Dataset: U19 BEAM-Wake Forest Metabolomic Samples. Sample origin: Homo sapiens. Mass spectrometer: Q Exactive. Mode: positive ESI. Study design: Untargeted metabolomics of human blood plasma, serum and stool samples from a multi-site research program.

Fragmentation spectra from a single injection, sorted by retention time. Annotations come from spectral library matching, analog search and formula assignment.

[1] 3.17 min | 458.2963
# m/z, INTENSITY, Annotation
59.050, 34, C3H7O+
87.044, 12, C4H7O2+
89.060, 51, C4H9O2+
91.887, 6, 
91.890, 5, 
101.060, 10, C5H9O2+
103.039, 100, C4H7O3+
103.076, 15, C5H11O2+
104.043, 6, 
117.055, 16, C5H9O3+
133.087, 12, C6H13O3+
147.066, 13, C6H11O4+
147.102, 11, C7H15O3+
353.876, 5, 
Interpretation: Likely formula C20H40O10 ([M+NH4]+, ion C20H44NO10+). Likely class: Carboxylic acids and derivatives.
Possible structures for C20H40O10 [M+NH4]+ (probability): COC(=O)COCCOCCOCCOCCOCCOCCOCCOC(C)C (0.18); CC(C)(C)OC(=O)COCCOCCOCCOCCOCCOCCOCCO (0.03); COCCOCCOCCOCCOCCOCCOCCOCC(=O)OC(C)C (in silico) (0.03); other (0.76)

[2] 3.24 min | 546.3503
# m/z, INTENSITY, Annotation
59.050, 24, C3H7O+
87.044, 9, C4H7O2+
89.060, 37, C4H9O2+
91.889, 4, 
101.060, 5, C5H9O2+
103.039, 100, C4H7O3+
103.076, 8, C5H11O2+
117.055, 9, C5H9O3+
133.086, 17, C6H13O3+
134.090, 5, 
135.960, 4, 
147.066, 8, C6H11O4+
147.102, 9, C7H15O3+
161.118, 4, 
Interpretation: Likely formula C24H48O12 ([M+NH4]+, ion C24H52NO12+).
Possible structures for C24H48O12 [M+NH4]+ (probability): CC(C)(C)OC(=O)COCCOCCOCCOCCOCCOCCOCCOCCOCCO (0.16); COCCOCCOCCOCCOCCOCCOCCOCCOCCOCC(=O)OC(C)C (in silico) (0.05); other (0.79)

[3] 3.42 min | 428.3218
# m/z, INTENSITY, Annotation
59.050, 100, C3H7O+
60.053, 3, 
73.065, 5, C4H9O+
89.060, 19, C4H9O2+
91.889, 4, 
101.060, 9, C5H9O2+
103.075, 45, C5H11O2+
117.055, 12, C5H9O3+
117.091, 12, C6H13O2+
118.087, 5, 
131.071, 6, C6H11O3+
133.086, 7, C6H13O3+
161.117, 20, C8H17O3+
219.160, 4, 
Interpretation: Likely formula C20H42O8 ([M+NH4]+, ion C20H46NO8+). Likely class: Organooxygen compounds.
Possible structures for C20H42O8 [M+NH4]+ (probability): CC(O)COC(C)COC(C)COC(C)COC(C)COC(C)COCCO (in silico) (0.13); CC(CO)OCC(C)OCC(C)OCC(C)OCC(C)OCC(C)OCCO (in silico) (0.04); other (0.83)

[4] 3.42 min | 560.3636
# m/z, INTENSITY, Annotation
59.050, 30, C3H7O+
87.044, 9, C4H7O2+
89.060, 27, C4H9O2+
101.060, 5, C5H9O2+
103.039, 100, C4H7O3+
103.075, 11, C5H11O2+
117.055, 17, C5H9O3+
133.086, 9, C6H13O3+
147.065, 11, C6H11O4+
147.102, 6, C7H15O3+
161.081, 5, C7H13O4+
193.905, 4, 
344.079, 6, 
488.473, 4, 
Interpretation: Likely formula C25H50O12 ([M+NH4]+, ion C25H54NO12+). Likely class: Carboxylic acids and derivatives.
Possible structures for C25H50O12 [M+NH4]+ (probability): COCCOCCOCCOCCOCCOCCOCCOCCOCCOCC(=O)OC(C)(C)C (0.45); CCCCOCCOCCOCCOCCOCCOCCOCCOCCOCCOCC(=O)OC (0.06); other (0.49)

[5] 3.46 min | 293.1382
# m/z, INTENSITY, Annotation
90.977, 4, 
191.071, 2, 
203.071, 5, C12H11O3+ (C4H10O2 lost)
221.081, 100, C12H13O4+ (C4H8O lost)
222.084, 12, 
233.081, 5, C13H13O4+ (C3H8O lost)
257.118, 3, 
275.128, 19, C16H19O4+ (H2O lost)
276.132, 2, 
293.138, 26, C16H21O5+ (precursor)
Interpretation: Ion formula probably C16H21O5+.
Possible structures for C16H20O5 [M+H]+ (probability): Coriandrone B, COc1cc2c(c3c1CC(O)C(C)(C)O3)C(=O)OC(C)C2 (0.10); Coriandrone A, COc1cc2c(c3c1CC(C(C)(C)O)O3)C(=O)OC(C)C2 (0.04); other (0.86)

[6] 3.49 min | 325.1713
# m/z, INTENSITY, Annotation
58.066, 7, C3H8N+
89.060, 6, 
109.045, 82, C7H6F+
110.048, 5, 
116.050, 11, C8H6N+
159.138, 4, 
166.065, 6, C12H8N+ (C8H14FNO lost)
234.071, 9, 
262.103, 36, C18H13FN+ (C2H9NO lost)
263.106, 7, 
280.114, 4, C18H15FNO+ (C2H7N lost)
291.196, 4, 
307.161, 4, C20H20FN2+ (H2O lost)
325.171, 100, C20H22FN2O+ (precursor)
Interpretation: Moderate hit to Citalopram, CN(C)CCCC1(c2ccc(F)cc2)OCc2cc(C#N)ccc21; C20H21FN2O as [M+H]+. The formula is firmer than the structure. Belongs to Benzenoids > Benzene and substituted derivatives.

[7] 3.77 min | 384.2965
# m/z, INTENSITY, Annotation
55.055, 19, C4H7+
57.070, 22, C4H9+
59.050, 69, C3H7O+
83.086, 11, C6H11+
87.081, 11, C5H11O+
89.060, 100, C4H9O2+
101.096, 31, C6H13O+
103.076, 25, C5H11O2+
131.107, 12, C7H15O2+
133.086, 17, C6H13O3+
145.123, 27, C8H17O2+
147.102, 13, C7H15O3+
159.138, 19, C9H19O2+
203.165, 13, C11H23O3+ (C7H19NO4 lost)
Interpretation: Likely formula C18H38O7 ([M+NH4]+, ion C18H42NO7+). Likely class: Organooxygen compounds.
Possible structures for C18H38O7 [M+NH4]+ (probability): CCCCOCCCOCCOCCOCCOCCOCCOC (in silico) (0.07); CCCCCOCCOCCOCCOCCOCCOCCOC (0.06); other (0.87)

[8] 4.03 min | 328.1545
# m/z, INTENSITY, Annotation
84.081, 27, C5H10N+
85.029, 26, C4H5O2+
128.071, 23, C6H10NO2+
141.070, 20, C11H9+ (C8H13NO4 lost)
161.060, 6, C10H9O2+ (C9H13NO2 lost)
161.133, 5, C12H17+ (C7H5NO4 lost)
169.065, 53, C12H9O+ (C7H13NO3 lost)
170.068, 7, 
197.060, 21, C13H9O2+ (C6H13NO2 lost)
199.076, 21, C13H11O2+ (C6H11NO2 lost)
227.070, 100, C14H11O3+ (C5H11NO lost)
228.074, 16, 
243.159, 13, 
328.154, 21, C19H22NO4+ (precursor)
Interpretation: Likely formula C19H21NO4 ([M+H]+, ion C19H22NO4+). Likely class: Benzodioxoles.

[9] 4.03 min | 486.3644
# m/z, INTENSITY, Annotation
55.055, 13, C4H7+
57.070, 18, C4H9+
59.050, 42, C3H7O+
87.044, 8, C4H7O2+
89.060, 100, C4H9O2+
101.096, 22, C6H13O+
103.039, 10, C4H7O3+
103.076, 11, C5H11O2+
131.107, 12, C7H15O2+
133.086, 16, C6H13O3+
145.123, 29, C8H17O2+
159.138, 8, C9H19O2+
189.149, 11, C10H21O3+
203.165, 12, C11H23O3+
Interpretation: Likely formula C23H48O9 ([M+NH4]+, ion C23H52NO9+). Likely class: Organooxygen compounds.

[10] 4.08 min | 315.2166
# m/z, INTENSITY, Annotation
55.055, 15, C4H7+
67.055, 18, C5H7+
69.070, 57, C5H9+
83.086, 21, C6H11+
85.029, 21, C4H5O2+
97.101, 75, C7H13+
107.086, 26, C8H11+
125.096, 99, C8H13O+ (C9H18O4 lost)
171.102, 33, C9H15O3+ (C8H16O2 lost)
189.113, 73, C9H17O4+ (C8H14O lost)
211.133, 16, C12H19O3+ (C5H12O2 lost)
229.144, 74, C12H21O4+ (C5H10O lost)
257.175, 23, C14H25O4+ (C3H6O lost)
315.217, 100, C17H31O5+ (precursor)
Interpretation: Ion formula probably C17H31O5+.

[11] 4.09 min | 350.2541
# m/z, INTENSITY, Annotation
69.070, 14, C5H9+
83.086, 5, C6H11+
90.977, 6, 
97.101, 17, C7H13+
107.086, 6, C8H11+
125.096, 31, C8H13O+
171.102, 17, C9H15O3+ (C8H21NO3 lost)
189.113, 30, C9H17O4+ (C8H19NO2 lost)
229.144, 43, 
230.147, 7, 
257.175, 25, C14H25O4+ (C3H11NO2 lost)
258.179, 5, 
315.217, 100, C17H31O5+ (H2O + NH3 lost)
316.220, 23, 
Interpretation: Likely formula C17H32O6 ([M+NH4]+, ion C17H36NO6+). Likely class: Fatty Acyls.

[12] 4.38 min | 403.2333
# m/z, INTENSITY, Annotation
69.070, 21, C5H9+
97.101, 14, C7H13+
111.044, 13, C6H7O2+
115.076, 4, C6H11O2+
125.096, 16, C8H13O+
129.055, 4, C6H9O3+
171.102, 10, C9H15O3+
189.113, 20, C9H17O4+
215.128, 14, C11H19O4+ (C9H16O4 lost)
221.155, 4, C14H21O2+ (C6H14O6 lost)
229.144, 5, C12H21O4+ (C8H14O4 lost)
239.164, 5, C14H23O3+ (C6H12O5 lost)
257.175, 100, C14H25O4+ (C6H10O4 lost)
258.178, 19, 
Interpretation: Likely formula C20H34O8 ([M+H]+, ion C20H35O8+).
Possible structures for C20H34O8 [M+H]+ (probability): CC(C)(COC(=O)CCCCCCCC(=O)O)COC(=O)CCCCC(=O)O (in silico) (0.18); other (0.82)

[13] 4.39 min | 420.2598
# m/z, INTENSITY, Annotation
69.070, 13, C5H9+
83.086, 7, C6H11+
89.060, 25, C4H9O2+
97.101, 7, C7H13+
101.096, 7, C6H13O+
125.096, 15, C8H13O+
133.086, 7, C6H13O3+
171.102, 10, C9H15O3+
189.113, 20, C9H17O4+
215.128, 32, C11H19O4+
229.144, 12, C12H21O4+ (C8H17NO4 lost)
257.175, 100, C14H25O4+ (C6H13NO4 lost)
258.178, 16, 
385.223, 15, C20H33O7+ (H2O + NH3 lost)
Interpretation: Likely formula C20H34O8 ([M+NH4]+, ion C20H38NO8+).
Possible structures for C20H34O8 [M+NH4]+ (probability): CC(C)(COC(=O)CCCCCCCC(=O)O)COC(=O)CCCCC(=O)O (in silico) (0.21); other (0.79)

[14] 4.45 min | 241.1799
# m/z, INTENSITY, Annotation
81.070, 27, C6H9+ (C8H16O3 lost)
95.086, 39, C7H11+ (C7H14O3 lost)
97.065, 21, C6H9O+ (C8H16O2 lost)
105.070, 19, C8H9+ (C6H16O3 lost)
109.101, 20, C8H13+ (C6H12O3 lost)
121.101, 36, C9H13+ (C5H12O3 lost)
131.086, 29, C10H11+ (C4H14O3 lost)
145.102, 24, C11H13+ (C3H12O3 lost)
147.117, 64, C11H15+ (C3H10O3 lost)
187.149, 81, C14H19+ (3 H2O lost)
205.159, 21, C14H21O+ (2 H2O lost)
223.169, 100, C14H23O2+ (H2O lost)
224.173, 22, 
226.081, 19, 
Interpretation: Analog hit: FA 18:2;O | [M+H]+ | delta -56.0626 | -C4H8. 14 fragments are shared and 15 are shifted. Likely C14H24O3, observed as [M+H]+. The scaffold is a hypothesis.

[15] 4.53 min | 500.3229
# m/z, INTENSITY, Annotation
81.070, 100, C6H9+
93.070, 48, C7H9+
95.086, 98, C7H11+
107.086, 87, C8H11+
109.101, 99, C8H13+
119.086, 60, C9H11+
121.101, 85, C9H13+
135.117, 49, C10H15+
149.133, 65, C11H17+
159.117, 48, C12H15+
161.133, 51, C12H17+
163.148, 55, C12H19+
215.180, 49, C16H23+
271.242, 65, C20H31+
Interpretation: Likely formula C26H42O8 ([M+NH4]+, ion C26H46NO8+).

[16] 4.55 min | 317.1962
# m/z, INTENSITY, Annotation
55.055, 12, C4H7+
69.070, 54, C5H9+
81.070, 10, C6H9+
83.086, 21, C6H11+
95.086, 18, C7H11+
97.101, 33, C7H13+
109.102, 11, C8H13+
111.117, 13, C8H15+
125.096, 29, C8H13O+ (C8H16O5 lost)
129.091, 100, C7H13O2+ (C9H16O4 lost)
171.101, 17, C9H15O3+ (C7H14O3 lost)
189.113, 34, C9H17O4+ (C7H12O2 lost)
257.175, 27, C14H25O4+ (C2H4O2 lost)
299.186, 27, C16H27O5+ (H2O lost)
Interpretation: Likely formula C16H28O6 ([M+H]+, ion C16H29O6+). Likely class: Fatty Acyls.
Possible structures for C16H28O6 [M+H]+ (probability): CC(=O)OCC(C)(C)COC(=O)CCCCCCCC(=O)O (in silico) (0.21); other (0.79)

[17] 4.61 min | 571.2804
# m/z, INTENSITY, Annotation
112.076, 3, 
135.044, 7, C8H7O2+
201.055, 55, C12H9O3+
202.058, 7, 
286.144, 100, C17H20NO3+
287.147, 18, 
Interpretation: Ion formula C34H39N2O6+; adduct and structure open. Likely class: Benzodioxoles.

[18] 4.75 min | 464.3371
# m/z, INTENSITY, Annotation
59.050, 13, 
81.070, 16, C6H9+
89.060, 13, 
90.055, 100, C3H8NO2+
107.086, 12, C8H11+
135.117, 17, C10H15+
159.117, 13, C12H15+
160.076, 14, 
211.148, 13, C16H19+
215.179, 17, C16H23+
321.258, 30, C24H33+ (C3H13NO5 lost)
339.269, 53, C24H35O+ (C3H11NO4 lost)
428.316, 75, C27H42NO3+ (2 H2O lost)
429.319, 30, 
Interpretation: Putatively Ala-DCA (C27H45NO5, [M+H]+): CC(NC(=O)CCC(C)C1CCC2C3CCC4CC(O)CCC4(C)C3CC(O)C12C)C(=O)O Alternative with the same formula: Ala-HDCA (CC(NC(=O)CCC(C)C1CCC2C3CC(O)C4CC(O)CCC4(C)C3CCC12C)C(=O)O).

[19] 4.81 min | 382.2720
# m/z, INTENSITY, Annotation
59.050, 8, C3H7O+
67.055, 12, C5H7+
69.070, 11, C5H9+
81.070, 22, C6H9+
83.086, 19, C6H11+
95.086, 24, C7H11+
97.101, 13, C7H13+
109.101, 14, C8H13+
265.272, 9, 
266.285, 83, 
267.288, 24, 
284.295, 100, C18H38NO+ (H3PO4 lost)
285.299, 18, 
382.272, 14, C18H41NO5P+ (precursor)
Interpretation: Lipid SPBP 18:0;O2 (C18H40NO5P, [M+H]+); chains and positions are not fixed.

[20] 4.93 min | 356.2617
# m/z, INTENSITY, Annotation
67.055, 53, C5H7+
69.070, 32, C5H9+
81.070, 100, C6H9+
87.026, 29, C4H7S+
93.070, 34, C7H9+
95.086, 83, C7H11+
107.086, 28, C8H11+
109.101, 54, C8H13+
121.101, 32, C9H13+
135.117, 32, C10H15+
149.133, 23, C11H17+
157.105, 23, C9H17S+ (C11H21NO2 lost)
279.215, 25, C18H31S+ (C2H7NO2 lost)
339.236, 51, C20H35O2S+ (NH3 lost)
Interpretation: Precursor ion composition C20H38NO2S+; no structure assigned.

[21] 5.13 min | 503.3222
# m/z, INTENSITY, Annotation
67.055, 13, C5H7+
69.070, 19, C5H9+
83.086, 11, C6H11+
89.060, 13, C4H9O2+
97.101, 24, C7H13+
125.096, 49, C8H13O+
171.102, 17, C9H15O3+
189.113, 39, C9H17O4+
229.144, 100, C12H21O4+
230.147, 12, 
257.175, 27, C14H25O4+
315.217, 28, C17H31O5+ (C9H16O4 lost)
363.289, 32, C23H39O3+ (C3H8O6 lost)
485.311, 15, C26H45O8+ (H2O lost)
Interpretation: Likely formula C26H46O9 ([M+H]+, ion C26H47O9+).

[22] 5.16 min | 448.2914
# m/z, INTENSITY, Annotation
97.101, 19, C7H13+
125.096, 35, C8H13O+
139.112, 13, C9H15O+
153.091, 7, C9H13O2+
157.122, 10, C9H17O2+
171.102, 10, C9H15O3+
189.113, 18, C9H17O4+
203.128, 20, C10H19O4+
229.144, 100, C12H21O4+
230.147, 14, 
243.159, 63, C13H23O4+
257.175, 15, C14H25O4+ (C8H17NO4 lost)
271.191, 13, C15H27O4+ (C7H15NO4 lost)
413.253, 7, C22H37O7+ (H2O + NH3 lost)
Interpretation: Likely formula C22H38O8 ([M+NH4]+, ion C22H42NO8+).

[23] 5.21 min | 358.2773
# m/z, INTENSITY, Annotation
55.055, 16, C4H7+
57.070, 19, C4H9+
61.011, 33, C2H5S+
67.055, 16, C5H7+
69.070, 36, C5H9+
81.070, 41, C6H9+
83.086, 38, C6H11+
95.086, 39, C7H11+
97.101, 35, C7H13+
109.101, 26, C8H13+
133.102, 21, C10H13+
245.226, 16, C18H29+ (C2H11NO2S lost)
341.251, 100, C20H37O2S+ (NH3 lost)
342.254, 28, 
Interpretation: Ion formula probably C20H40NO2S+. Another ion of the same compound would help confirm this.

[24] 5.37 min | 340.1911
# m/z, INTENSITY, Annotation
69.070, 14, C5H9+
81.070, 7, C6H9+
84.081, 9, C5H10N+
86.097, 12, C5H12N+
95.086, 8, C7H11+
112.076, 100, C6H10NO+
131.050, 50, C9H7O+
138.092, 11, C8H12NO+
161.060, 36, C10H9O2+ (C11H17NO lost)
164.107, 10, C10H14NO+ (C11H12O2 lost)
179.086, 9, C14H11+ (C7H15NO3 lost)
179.131, 53, C11H17NO+•
180.134, 7, 
340.191, 75, C21H26NO3+ (precursor)
Interpretation: Ion formula C21H26NO3+; adduct and structure open. Likely class: Benzodioxoles.

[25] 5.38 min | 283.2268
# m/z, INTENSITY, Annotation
69.070, 15, C5H9+
81.070, 30, C6H9+
83.086, 18, C6H11+
95.086, 34, C7H11+ (C10H20O3 lost)
97.065, 19, C6H9O+ (C11H22O2 lost)
107.086, 18, C8H11+ (C9H20O3 lost)
109.101, 28, C8H13+ (C9H18O3 lost)
121.102, 40, C9H13+ (C8H18O3 lost)
133.101, 18, C10H13+ (C7H18O3 lost)
135.117, 28, C10H15+ (C7H16O3 lost)
147.117, 19, 
247.206, 22, 
265.216, 100, C17H29O2+ (H2O lost)
266.220, 14, 
Interpretation: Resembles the [M+H-H2O]+ spectrum of FA 16:1 (m/z 237.2213); the precursor differs by +CH2O2. (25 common, 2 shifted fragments) Ion formula C17H31O3+. The link is tentative.

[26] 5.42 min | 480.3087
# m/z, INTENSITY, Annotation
57.070, 12, C4H9+
59.050, 29, C3H7O+
62.061, 19, C2H8NO+
69.070, 11, C5H9+
86.097, 38, C5H12N+
89.060, 41, C4H9O2+
95.086, 11, C7H11+
104.107, 100, C5H14NO+
125.000, 24, C2H6O4P+
155.011, 10, C3H8O5P+
181.026, 16, C5H10O5P+
184.074, 38, C5H15NO4P+
339.289, 66, C21H39O3+ (C2H8NO4P lost)
340.293, 14, 
Interpretation: Ion formula C23H47NO7P+; adduct and structure open. Likely class: Glycerophospholipids.

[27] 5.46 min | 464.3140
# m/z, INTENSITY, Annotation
67.055, 13, C5H7+
69.070, 10, C5H9+
81.070, 15, C6H9+
83.086, 12, C6H11+
84.081, 14, C5H10N+
95.086, 15, C7H11+
109.101, 9, C8H13+
292.300, 100, C20H38N+ (C3H9O6P lost)
293.303, 21, 
310.310, 63, C20H40NO+ (C3H7O5P lost)
311.314, 16, 
429.335, 9, 
446.303, 26, C23H45NO5P+ (H2O lost)
464.313, 23, C23H47NO6P+ (precursor)
Interpretation: Likely formula C23H46NO6P ([M+H]+, ion C23H47NO6P+). Likely class: Glycerophospholipids.
Possible structures for C23H46NO6P [M+H]+ (probability): CCCCCC=CCC=CCCCCCCCCNCCOP(=O)(O)OCC(O)CO (in silico) (0.13); other (0.87)

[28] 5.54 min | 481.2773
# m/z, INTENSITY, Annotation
55.055, 4, C4H7+
57.070, 17, C4H9+
59.050, 14, C3H7O+
62.060, 12, 
71.086, 10, C5H11+
81.070, 6, C6H9+
85.101, 7, C6H13+
89.060, 9, C4H9O2+
95.086, 9, C7H11+
97.101, 5, C7H13+
310.310, 6, 
341.305, 100, C21H41O3+ (C3HNaO5 lost)
342.309, 10, 
481.277, 73, C24H42NaO8+ (precursor)
Interpretation: Likely formula C24H42O8 ([M+Na]+, ion C24H42NaO8+). Another ion of the same compound would help confirm this.

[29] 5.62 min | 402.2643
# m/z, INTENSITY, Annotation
59.050, 16, C3H7O+
69.070, 10, C5H9+
85.029, 14, C4H5O2+
109.101, 10, C8H13+
158.096, 37, C11H12N+
159.105, 38, C11H13N+•
172.112, 11, C12H14N+
283.263, 44, 
284.267, 10, 
287.188, 14, C18H25NO2+•
300.195, 9, 
356.258, 58, C23H34NO2+ (CH2O2 lost)
357.262, 21, 
402.264, 100, C24H36NO4+ (precursor)
Interpretation: Likely formula C24H35NO4 ([M+H]+, ion C24H36NO4+).

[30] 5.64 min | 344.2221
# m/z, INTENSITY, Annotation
69.070, 7, C5H9+
84.081, 18, C5H10N+ tetrahydropyridinium (piperidine type)
86.096, 83, C5H12N+ (piece *N1CCCCC1)
87.100, 6, 
90.977, 3, 
98.096, 10, C6H12N+
109.101, 2, 
112.076, 20, C6H10NO+ (piece *C(=O)N1CCCCC1)
135.044, 100, C8H7O2+
136.048, 10, 
154.123, 3, C9H16NO+ (piece *CCCC(=O)N1CCCCC1)
222.185, 7, C14H24NO+ (piece *C=CCCCCCCC(=O)N1CCCCC1)
291.232, 3, 
344.222, 75, C21H30NO3+ (precursor)
Interpretation: Putatively Piperolein B (C21H29NO3, [M+H]+): O=C(CCCCCCC=Cc1ccc2c(c1)OCO2)N1CCCCC1 No standard was run, so an isomer is possible. (Organoheterocyclic compounds > Benzodioxoles)

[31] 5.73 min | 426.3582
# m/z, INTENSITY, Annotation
57.034, 3, 
57.070, 2, 
59.050, 3, 
60.081, 15, C3H10N+
69.070, 2, 
81.070, 3, 
85.029, 100, C4H5O2+
86.032, 5, 
95.086, 2, 
121.102, 3, 
324.326, 17, C21H42NO+ (C4H6O3 lost)
336.302, 2, 
367.284, 3, 
426.358, 29, C25H48NO4+ (precursor)
Interpretation: Ion formula C25H48NO4+; adduct and structure open. Likely class: Fatty Acyls.

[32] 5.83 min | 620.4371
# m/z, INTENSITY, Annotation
59.050, 77, C3H7O+
69.070, 100, C5H9+
83.086, 41, C6H11+
89.060, 95, C4H9O2+
125.096, 62, C8H13O+
133.086, 43, C6H13O3+
171.102, 41, C9H15O3+
175.097, 66, C8H15O4+
189.113, 74, C9H17O4+
243.159, 62, C13H23O4+
257.175, 58, C14H25O4+
329.232, 99, C18H33O5+
343.248, 83, C19H35O5+
499.327, 64, 
Interpretation: Likely formula C32H58O10 ([M+NH4]+, ion C32H62NO10+).

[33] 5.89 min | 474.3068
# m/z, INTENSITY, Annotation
59.050, 14, C3H7O+
69.070, 45, C5H9+
87.044, 10, C4H7O2+
97.101, 20, C7H13+
107.086, 13, C8H11+
115.039, 21, C5H7O3+
125.096, 32, C8H13O+
171.102, 29, C9H15O3+
189.113, 40, C9H17O4+
257.175, 100, C14H25O4+
258.178, 13, 
343.248, 12, C19H35O5+ (C5H9NO3 lost)
457.280, 87, C24H41O8+ (NH3 lost)
458.283, 27, 
Interpretation: Likely formula C24H40O8 ([M+NH4]+, ion C24H44NO8+).
